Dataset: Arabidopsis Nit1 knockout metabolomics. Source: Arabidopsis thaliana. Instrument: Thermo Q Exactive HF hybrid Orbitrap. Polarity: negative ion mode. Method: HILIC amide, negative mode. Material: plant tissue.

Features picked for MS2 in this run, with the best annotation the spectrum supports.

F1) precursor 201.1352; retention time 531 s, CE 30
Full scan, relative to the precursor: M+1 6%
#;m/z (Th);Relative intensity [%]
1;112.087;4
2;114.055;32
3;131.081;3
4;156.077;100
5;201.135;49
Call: C8H17N4O2-; most likely C8H18N4O2 as [M-H]-. No structure assigned. Class: Carboxylic acids and derivatives. (p = 1.00).
Peaks:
114.055 C5H8NO2- loss of C3H9N3
156.077 C6H10N3O2- loss of C2H7N
201.135 precursor
Ranked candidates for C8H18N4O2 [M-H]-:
N,N-dimethylarginine, [H]N=C(NCCCC(N)C(=O)O)N(C)C: 14%
something else: 86%

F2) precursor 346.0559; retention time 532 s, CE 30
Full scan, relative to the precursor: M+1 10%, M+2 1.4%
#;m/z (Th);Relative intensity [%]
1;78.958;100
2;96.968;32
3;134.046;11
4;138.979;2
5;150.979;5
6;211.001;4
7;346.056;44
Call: Putatively adenosine 5'-monophosphate (C10H14N5O7P, [M-H]-): Nc1ncnc2c1ncn2C1OC(COP(=O)(O)O)C(O)C1O Ambiguous: 3'-AMP (Nc1ncnc2c1ncn2C1OC(CO)C(OP(=O)(O)O)C1O) fits too.
Peaks:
78.958 O3P-
96.968 H2O4P-
346.056 precursor

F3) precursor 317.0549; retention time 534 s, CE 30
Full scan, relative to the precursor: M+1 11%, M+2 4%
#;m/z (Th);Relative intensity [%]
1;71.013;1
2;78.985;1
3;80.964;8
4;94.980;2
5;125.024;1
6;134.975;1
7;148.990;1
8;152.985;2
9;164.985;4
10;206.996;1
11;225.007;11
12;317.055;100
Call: C9H17O10S-; most likely C9H18O10S as [M-H]-. No structure assigned. (p = 0.99).
Peaks:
71.013 C3H3O2-
78.985 CH3O2S-
80.964 HO3S-
94.980 CH3O3S-
125.024 C6H5O3-
134.975 C3H3O4S-
148.990 C4H5O4S-
152.985 C3H5O5S-
164.985 C4H5O5S-
206.996 C6H7O6S-
225.007 C6H9O7S- loss of C3H8O3
317.055 precursor
Ranked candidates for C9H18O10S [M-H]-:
O=S(=O)(O)CC1OC(OCC(O)CO)C(O)C(O)C1O: 44%
O=S(=O)(O)CC1OC(OC(CO)CO)C(O)C(O)C1O: 19%
something else: 37%

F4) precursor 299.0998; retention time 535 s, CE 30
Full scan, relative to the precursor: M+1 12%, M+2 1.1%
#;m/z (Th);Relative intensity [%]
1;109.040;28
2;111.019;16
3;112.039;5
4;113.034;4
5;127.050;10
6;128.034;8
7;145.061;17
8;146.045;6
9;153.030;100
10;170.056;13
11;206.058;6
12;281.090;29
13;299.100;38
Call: C11H15N4O6-; most likely C11H16N4O6 as [M-H]-. No structure assigned. Class: Carboxylic acids and derivatives. (p = 0.97).
Peaks:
109.040 C5H5N2O-
111.019 C4H3N2O2-
112.039 C5H6NO2-
113.034 C4H5N2O2-
127.050 C5H7N2O2-
128.034 C5H6NO3-
145.061 C5H9N2O3-
146.045 C5H8NO4-
153.030 C6H5N2O3-
170.056 C6H8N3O3-
299.100 precursor

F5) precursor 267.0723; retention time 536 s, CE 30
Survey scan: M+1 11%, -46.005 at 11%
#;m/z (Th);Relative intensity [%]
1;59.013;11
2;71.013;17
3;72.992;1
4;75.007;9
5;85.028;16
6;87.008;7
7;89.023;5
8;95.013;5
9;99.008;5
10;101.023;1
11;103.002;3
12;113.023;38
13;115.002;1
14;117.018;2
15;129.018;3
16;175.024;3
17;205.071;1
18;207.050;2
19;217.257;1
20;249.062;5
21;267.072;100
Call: The ion is C9H15O9-. (p = 1.00).
Peaks:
59.013 C2H3O2-
71.013 C3H3O2-
75.007 C2H3O3-
85.028 C4H5O2-
87.008 C3H3O3-
89.023 C3H5O3-
95.013 C5H3O2-
99.008 C4H3O3-
103.002 C3H3O4-
113.023 C5H5O3-
117.018 C4H5O4-
129.018 C5H5O4-
175.024 C6H7O6- loss of C3H8O3
207.050 C7H11O7- loss of C2H4O2
249.062 C9H13O8- loss of H2O
267.072 precursor

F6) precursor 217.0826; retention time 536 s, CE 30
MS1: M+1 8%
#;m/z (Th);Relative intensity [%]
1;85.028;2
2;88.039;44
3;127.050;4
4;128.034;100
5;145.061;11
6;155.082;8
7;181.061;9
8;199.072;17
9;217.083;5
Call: The ion is C8H13N2O5-. Class: Carboxylic acids and derivatives. (p = 1.00).
Peaks:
88.039 C3H6NO2-
128.034 C5H6NO3- loss of C3H7NO2
145.061 C5H9N2O3- loss of C3H4O2
155.082 C7H11N2O2- loss of CH2O3
181.061 C8H9N2O3- loss of 2 H2O
199.072 C8H11N2O4- loss of H2O
217.083 precursor

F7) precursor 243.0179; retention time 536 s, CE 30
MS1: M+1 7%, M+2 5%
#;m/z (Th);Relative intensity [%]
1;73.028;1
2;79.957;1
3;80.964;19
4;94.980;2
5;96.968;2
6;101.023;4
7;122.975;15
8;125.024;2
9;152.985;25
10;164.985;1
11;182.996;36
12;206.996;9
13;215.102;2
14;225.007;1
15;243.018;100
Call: The ion is C6H11O8S-. Class: Organooxygen compounds. (p = 1.00).
Peaks:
80.964 HO3S-
94.980 CH3O3S-
101.023 C4H5O3-
122.975 C2H3O4S-
125.024 C6H5O3-
152.985 C3H5O5S- loss of C3H6O3
182.996 C4H7O6S- loss of C2H4O2
206.996 C6H7O6S- loss of 2 H2O
243.018 precursor

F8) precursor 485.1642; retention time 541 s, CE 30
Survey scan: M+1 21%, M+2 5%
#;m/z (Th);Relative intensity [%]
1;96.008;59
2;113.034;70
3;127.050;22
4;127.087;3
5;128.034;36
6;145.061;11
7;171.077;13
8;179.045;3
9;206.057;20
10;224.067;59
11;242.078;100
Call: The ion is C18H25N6O10-. Class: Carboxylic acids and derivatives. (p = 0.99).
Peaks:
96.008 C4H2NO2-
113.034 C4H5N2O2-
127.050 C5H7N2O2-
128.034 C5H6NO3-
145.061 C5H9N2O3-
171.077 C7H11N2O3-

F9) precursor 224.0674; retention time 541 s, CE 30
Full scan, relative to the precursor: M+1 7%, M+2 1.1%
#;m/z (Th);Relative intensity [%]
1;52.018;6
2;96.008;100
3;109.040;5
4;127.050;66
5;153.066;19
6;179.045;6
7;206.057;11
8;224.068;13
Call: The ion is C9H10N3O4-. Class: Carboxylic acids and derivatives. (p = 0.99).
Peaks:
52.018 C3H2N-
96.008 C4H2NO2-
109.040 C5H5N2O-
127.050 C5H7N2O2- loss of C4H3NO2
153.066 C7H9N2O2- loss of C2HNO2
179.045 C8H7N2O3- loss of CH3NO
206.057 C9H8N3O3- loss of H2O
224.068 precursor

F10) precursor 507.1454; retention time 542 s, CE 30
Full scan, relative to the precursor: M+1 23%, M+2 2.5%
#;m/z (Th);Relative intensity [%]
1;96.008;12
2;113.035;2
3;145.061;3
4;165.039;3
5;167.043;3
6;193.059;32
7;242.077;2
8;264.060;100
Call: The ion is C18H24N6NaO10-. Another ion of the same compound would help confirm this. (p = 0.97).
Peaks:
96.008 C4H2NO2-

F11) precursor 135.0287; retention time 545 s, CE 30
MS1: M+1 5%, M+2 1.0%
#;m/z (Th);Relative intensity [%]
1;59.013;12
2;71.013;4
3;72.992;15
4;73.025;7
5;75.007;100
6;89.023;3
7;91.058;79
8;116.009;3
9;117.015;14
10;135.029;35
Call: Level 2: Threonic acid | C4H8O5 | [M-H]- | O=C(O)C(O)C(O)CO. Compound class: Organic oxygen compounds > Organooxygen compounds.
Peaks:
59.013 C2H3O2- acetate or sugar cross-ring ion
71.013 C3H3O2- loss of CH2O2 + H2O
72.992 C2HO3- loss of C2H6O2
75.007 C2H3O3- loss of C2H4O2
89.023 C3H5O3- loss of CH2O2
135.029 precursor

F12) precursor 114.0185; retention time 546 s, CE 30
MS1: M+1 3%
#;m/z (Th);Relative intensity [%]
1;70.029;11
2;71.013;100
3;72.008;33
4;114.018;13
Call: C4H4NO3-; most likely C4H5NO3 as [M-H]-. No structure assigned. (p = 1.00).
Peaks:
70.029 C3H4NO- loss of CO2
71.013 C3H3O2- loss of HNCO
72.008 C2H2NO2- loss of C2H2O
114.018 precursor
Ranked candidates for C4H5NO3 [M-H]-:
4-oxoazetidine-2-carboxylic acid, O=C1CC(C(=O)O)N1: 45%
1H-pyrrole-2,3,5-triol, Oc1cc(O)c(O)[nH]1: 12%
something else: 43%

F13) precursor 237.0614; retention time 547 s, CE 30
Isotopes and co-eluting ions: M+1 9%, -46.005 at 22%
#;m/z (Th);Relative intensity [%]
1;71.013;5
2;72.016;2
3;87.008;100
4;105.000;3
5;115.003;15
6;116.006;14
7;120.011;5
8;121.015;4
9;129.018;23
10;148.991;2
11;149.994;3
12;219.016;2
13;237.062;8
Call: The ion is C8H13O8-. Another ion of the same compound would help confirm this. (p = 0.92).
Peaks:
71.013 C3H3O2-
87.008 C3H3O3-
115.003 C4H3O4-
129.018 C5H5O4-
237.062 precursor

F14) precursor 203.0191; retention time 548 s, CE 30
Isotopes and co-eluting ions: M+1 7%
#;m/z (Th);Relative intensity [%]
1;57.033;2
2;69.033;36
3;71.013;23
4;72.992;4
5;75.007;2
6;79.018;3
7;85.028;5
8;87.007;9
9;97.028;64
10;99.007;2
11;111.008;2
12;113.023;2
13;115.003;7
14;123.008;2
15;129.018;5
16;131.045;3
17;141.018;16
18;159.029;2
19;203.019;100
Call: The ion is C7H7O7-. (p = 1.00).
Peaks:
69.033 C4H5O-
71.013 C3H3O2-
72.992 C2HO3-
79.018 C5H3O-
85.028 C4H5O2-
87.007 C3H3O3-
97.028 C5H5O2-
115.003 C4H3O4- loss of C3H4O3
129.018 C5H5O4- loss of C2H2O3
141.018 C6H5O4- loss of CH2O3
203.019 precursor

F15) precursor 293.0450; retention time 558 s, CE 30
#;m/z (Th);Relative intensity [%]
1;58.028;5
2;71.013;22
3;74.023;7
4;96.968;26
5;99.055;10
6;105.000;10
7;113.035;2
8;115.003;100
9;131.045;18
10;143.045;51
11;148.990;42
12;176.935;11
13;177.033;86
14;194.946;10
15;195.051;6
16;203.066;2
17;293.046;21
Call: The ion is C9H13N2O7S-. Class: Carboxylic acids and derivatives. (p = 0.99).
Peaks:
58.028 C2H4NO-
71.013 C3H3O2-
74.023 C2H4NO2-
99.055 C4H7N2O-
105.000 C3H5O2S-
115.003 C4H3O4-
131.045 C4H7N2O3-
143.045 C5H7N2O3-
148.990 C4H5O4S-
177.033 C5H9N2O3S-
195.051 C6H11O7- loss of C3H2N2S
293.046 precursor

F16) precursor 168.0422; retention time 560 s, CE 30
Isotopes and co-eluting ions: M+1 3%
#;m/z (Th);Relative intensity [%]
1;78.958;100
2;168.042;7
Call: C4H11NO4P-; most likely C4H12NO4P as [M-H]-. No structure assigned. Class: Organic phosphoric acids and derivatives. (p = 0.99).
Peaks:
78.958 O3P- loss of C4H11NO
168.042 precursor
Ranked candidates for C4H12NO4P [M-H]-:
Demanyl phosphate, CN(C)CCOP(=O)(O)O: 41%
(2-amino-2-methylpropyl) dihydrogen phosphate, CC(C)(N)COP(=O)(O)O: 6%
something else: 53%

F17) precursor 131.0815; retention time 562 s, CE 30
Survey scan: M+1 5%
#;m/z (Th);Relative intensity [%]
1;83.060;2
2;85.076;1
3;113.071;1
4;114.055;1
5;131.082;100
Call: The ion is C5H11N2O2-. (p = 1.00).
Peaks:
83.060 C4H7N2- loss of CH4O2
85.076 C4H9N2- loss of CH2O2
113.071 C5H9N2O- loss of H2O
114.055 C5H8NO2- loss of NH3
131.082 precursor

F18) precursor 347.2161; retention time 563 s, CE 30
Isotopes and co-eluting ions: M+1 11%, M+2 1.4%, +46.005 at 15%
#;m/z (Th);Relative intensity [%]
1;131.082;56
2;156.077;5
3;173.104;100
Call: The ion is C12H27N8O4-. Class: Carboxylic acids and derivatives. (p = 1.00).
Peaks:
131.082 C5H11N2O2-
156.077 C6H10N3O2-
173.104 C6H13N4O2-

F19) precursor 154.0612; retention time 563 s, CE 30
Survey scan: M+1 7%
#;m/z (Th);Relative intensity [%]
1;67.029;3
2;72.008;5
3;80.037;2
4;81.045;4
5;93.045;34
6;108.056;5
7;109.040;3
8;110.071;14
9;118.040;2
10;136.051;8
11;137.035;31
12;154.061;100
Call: Neutral formula C6H9N3O2 ([M-H]-); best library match histidine, SMILES NC(Cc1cnc[nH]1)C(=O)O. (Organic acids and derivatives / Carboxylic acids and derivatives).
Peaks:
67.029 C3H3N2- loss of C3H5NO2
72.008 C2H2NO2- loss of C4H6N2
81.045 C4H5N2- from *Cc1cnc[nH]1
93.045 C5H5N2- loss of CH3NO2
108.056 C5H6N3- loss of CH2O2
109.040 C5H5N2O- loss of CH3NO
110.071 C5H8N3- loss of CO2
118.040 C6H4N3- loss of 2 H2O
136.051 C6H6N3O- loss of H2O
137.035 C6H5N2O2- loss of NH3
154.061 precursor

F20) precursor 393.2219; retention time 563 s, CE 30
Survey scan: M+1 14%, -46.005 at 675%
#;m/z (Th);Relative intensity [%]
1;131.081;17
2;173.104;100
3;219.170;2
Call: The ion is C13H29N8O6-. Another ion of the same compound would help confirm this. (p = 0.98).
Peaks:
131.081 C5H11N2O2-
173.104 C6H13N4O2-

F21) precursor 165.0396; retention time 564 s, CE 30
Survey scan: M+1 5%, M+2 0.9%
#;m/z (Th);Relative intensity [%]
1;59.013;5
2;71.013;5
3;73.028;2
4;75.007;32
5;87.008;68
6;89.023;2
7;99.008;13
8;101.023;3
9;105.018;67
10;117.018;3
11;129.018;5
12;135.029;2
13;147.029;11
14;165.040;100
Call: The ion is C5H9O6-. Class: Organooxygen compounds. (p = 1.00).
Peaks:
59.013 C2H3O2-
71.013 C3H3O2- loss of C2H6O4
75.007 C2H3O3- loss of C3H6O3
87.008 C3H3O3- loss of C2H6O3
99.008 C4H3O3- loss of CH6O3
101.023 C4H5O3- loss of CH2O2 + H2O
105.018 C3H5O4- loss of C2H4O2
117.018 C4H5O4- loss of CH4O2
129.018 C5H5O4- loss of 2 H2O
147.029 C5H7O5- loss of H2O
165.040 precursor

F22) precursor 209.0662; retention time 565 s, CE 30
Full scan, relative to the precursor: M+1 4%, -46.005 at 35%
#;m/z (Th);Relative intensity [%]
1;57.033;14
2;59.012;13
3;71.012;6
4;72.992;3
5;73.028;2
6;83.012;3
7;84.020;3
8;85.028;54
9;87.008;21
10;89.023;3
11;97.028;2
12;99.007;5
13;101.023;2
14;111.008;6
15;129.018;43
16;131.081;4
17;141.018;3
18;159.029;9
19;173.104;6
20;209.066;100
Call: The ion is C7H13O7-. (p = 1.00).
Peaks:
57.033 C3H5O-
59.012 C2H3O2-
71.012 C3H3O2-
72.992 C2HO3-
83.012 C4H3O2-
85.028 C4H5O2-
87.008 C3H3O3-
89.023 C3H5O3-
99.007 C4H3O3-
101.023 C4H5O3-
111.008 C5H3O3- loss of C2H10O4
129.018 C5H5O4- loss of C2H8O3
141.018 C6H5O4- loss of CH8O3
159.029 C6H7O5- loss of CH6O2
209.066 precursor
